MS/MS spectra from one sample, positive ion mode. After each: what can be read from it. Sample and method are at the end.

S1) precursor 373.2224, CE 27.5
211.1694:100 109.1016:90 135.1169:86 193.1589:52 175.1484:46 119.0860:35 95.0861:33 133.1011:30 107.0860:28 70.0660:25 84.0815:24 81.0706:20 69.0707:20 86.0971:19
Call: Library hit: 3,5,5-Trimethyl-4-[3-(beta-D-glucopyranosyloxy)butyl]-2-cyclohexene-1-one; C19H32O7; [M+H]+; CC1=CC(=O)CC(C)(C)C1CCC(C)OC1OC(CO)C(O)C(O)C1O. Ambiguous: CC1=C(CCC(C)OC2OC(CO)C(O)C(O)C2O)C(C)(C)CC(=O)C1 fits too.
Peaks: 211.1694 C13H23O2+; 193.1589 C13H21O+; 175.1484 C13H19+; 135.1169 C10H15+; 133.1011 C10H13+; 119.0860 C9H11+; 109.1016 C8H13+; 107.0860 C8H11+; 95.0861 C7H11+; 81.0706 C6H9+; 69.0707 C5H9+

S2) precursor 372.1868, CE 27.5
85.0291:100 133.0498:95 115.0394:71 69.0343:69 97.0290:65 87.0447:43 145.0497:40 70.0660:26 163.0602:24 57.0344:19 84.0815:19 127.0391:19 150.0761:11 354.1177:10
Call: The ion is C14H30NO10+.
Peaks: 163.0602 C6H11O5+; 150.0761 C5H12NO4+; 145.0497 C6H9O4+; 133.0498 C5H9O4+; 127.0391 C6H7O3+; 115.0394 C5H7O3+; 97.0290 C5H5O2+; 87.0447 C4H7O2+; 85.0291 C4H5O2+; 69.0343 C4H5O+; 57.0344 C3H5O+

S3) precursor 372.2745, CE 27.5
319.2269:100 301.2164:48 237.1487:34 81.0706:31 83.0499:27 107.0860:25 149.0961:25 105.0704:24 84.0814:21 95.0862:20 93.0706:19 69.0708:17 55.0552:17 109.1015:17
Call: The ion is C20H38NO5+.
Peaks: 319.2269 C20H31O3+ (loss of 2 H2O + NH3); 301.2164 C20H29O2+ (loss of H9NO3); 149.0961 C10H13O+; 109.1015 C8H13+; 107.0860 C8H11+; 105.0704 C8H9+; 95.0862 C7H11+; 93.0706 C7H9+; 83.0499 C5H7O+; 81.0706 C6H9+; 69.0708 C5H9+; 55.0552 C4H7+

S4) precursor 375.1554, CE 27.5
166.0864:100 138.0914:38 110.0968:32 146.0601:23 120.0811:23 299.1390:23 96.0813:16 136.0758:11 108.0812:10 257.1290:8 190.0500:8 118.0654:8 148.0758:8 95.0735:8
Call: Ion C19H23N2O6+, likely [M+H]+ of C19H22N2O6; structure open.
Peaks: 299.1390 C17H19N2O3+ (loss of C2H4O3); 257.1290 C15H17N2O2+; 190.0500 C10H8NO3+; 166.0864 C9H12NO2+; 148.0758 C9H10NO+; 146.0601 C9H8NO+; 138.0914 C8H12NO+; 136.0758 C8H10NO+; 120.0811 C8H10N+; 118.0654 C8H8N+; 110.0968 C7H12N+; 108.0812 C7H10N+; 96.0813 C6H10N+

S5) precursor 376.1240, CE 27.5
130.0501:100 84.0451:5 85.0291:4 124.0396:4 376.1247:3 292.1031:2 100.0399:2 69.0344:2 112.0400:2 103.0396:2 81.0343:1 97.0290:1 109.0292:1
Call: Ion formula probably C15H22NO10+.
Peaks: 376.1247 C15H22NO10+ (precursor); 130.0501 C5H8NO3+; 84.0451 C4H6NO+

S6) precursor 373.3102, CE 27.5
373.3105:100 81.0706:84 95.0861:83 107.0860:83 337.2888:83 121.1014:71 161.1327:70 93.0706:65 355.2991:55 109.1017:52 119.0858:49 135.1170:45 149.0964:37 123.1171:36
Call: The ion is C25H41O2+.
Peaks: 373.3105 C25H41O2+ (precursor); 161.1327 C12H17+; 149.0964 C10H13O+; 135.1170 C10H15+; 123.1171 C9H15+; 121.1014 C9H13+; 119.0858 C9H11+; 109.1017 C8H13+; 107.0860 C8H11+; 95.0861 C7H11+; 93.0706 C7H9+; 81.0706 C6H9+

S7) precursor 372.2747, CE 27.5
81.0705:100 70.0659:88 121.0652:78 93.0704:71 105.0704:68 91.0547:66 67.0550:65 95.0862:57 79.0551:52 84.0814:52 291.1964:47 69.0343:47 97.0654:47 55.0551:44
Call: The ion is C20H38NO5+.
Peaks: 291.1964 C18H27O3+ (loss of C2H11NO2); 121.0652 C8H9O+; 105.0704 C8H9+; 97.0654 C6H9O+; 95.0862 C7H11+; 93.0704 C7H9+; 91.0547 C7H7+; 81.0705 C6H9+; 79.0551 C6H7+; 69.0343 C4H5O+; 67.0550 C5H7+; 55.0551 C4H7+

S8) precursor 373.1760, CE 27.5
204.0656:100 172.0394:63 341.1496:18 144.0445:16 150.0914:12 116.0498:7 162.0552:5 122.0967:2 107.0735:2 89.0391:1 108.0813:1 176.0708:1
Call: Ion formula probably C20H25N2O5+.
Peaks: 341.1496 C19H21N2O4+ (loss of CH4O); 204.0656 C11H10NO3+; 172.0394 C10H6NO2+; 162.0552 C9H8NO2+; 150.0914 C9H12NO+; 144.0445 C9H6NO+; 116.0498 C8H6N+

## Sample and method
Species named by the depositors: Sedum alfredii
Acquired on: Q Exactive
Study: Reference metabolome of Sedum alfredii, several tissues, redundant spectra removed
